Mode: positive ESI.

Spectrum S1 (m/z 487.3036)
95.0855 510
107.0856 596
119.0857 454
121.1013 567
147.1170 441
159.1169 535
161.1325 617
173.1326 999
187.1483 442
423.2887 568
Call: Best ion formula, uncertain: C29H43O6+. Retention 4.6 min.
Peaks:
95.0855 C7H11+
107.0856 C8H11+
119.0857 C9H11+
121.1013 C9H13+
147.1170 C11H15+
159.1169 C12H15+
161.1325 C12H17+
173.1326 C13H17+
187.1483 C14H19+
423.2887 C28H39O3+ loss of CH2O2 + H2O

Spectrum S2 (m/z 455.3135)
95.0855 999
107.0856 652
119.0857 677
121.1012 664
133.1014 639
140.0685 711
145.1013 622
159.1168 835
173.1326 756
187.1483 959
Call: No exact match. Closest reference: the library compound, C=C(C)C1CCC2(C(=O)O)CCC3(C)C(CCC4C5(C)CCC(=O)C(C)(C)C5C(O)CC43C)C12 ([M+H-H2O]+ 453.3363), shifted by +1.9793 (+O -CH2). (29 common, 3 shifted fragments) Ion formula C29H43O4+. Treat the relationship as a lead only. Retention 4.6 min.
Peaks:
107.0856 C8H11+
119.0857 C9H11+
121.1012 C9H13+
133.1014 C10H13+
145.1013 C11H13+
159.1168 C12H15+
173.1326 C13H17+
187.1483 C14H19+

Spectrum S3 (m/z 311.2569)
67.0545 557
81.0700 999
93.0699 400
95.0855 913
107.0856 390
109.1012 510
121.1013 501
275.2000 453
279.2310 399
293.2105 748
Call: Composition C19H35O3+; not identified further. Retention 4.6 min.
Peaks:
67.0545 C5H7+
81.0700 C6H9+
93.0699 C7H9+
95.0855 C7H11+
107.0856 C8H11+
109.1012 C8H13+
121.1013 C9H13+
279.2310 C18H31O2+ loss of CH4O

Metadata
Organism: Mus musculus
Acquired on: Q-Exactive
Preparation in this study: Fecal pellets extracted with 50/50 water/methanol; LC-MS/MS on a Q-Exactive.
Genotype: LDLR knockout
Dose: 4 weeks
Medium: high-fat diet
Setting: On counter
Extract: 50/50 water/methanol
Latitude and longitude as deposited: 32.84 N, 117.26 W
Cage: 12
Material: feces
Treatment: room air control
Time: collection 1
Dataset: Mouse Fecal Metabolites
Accession: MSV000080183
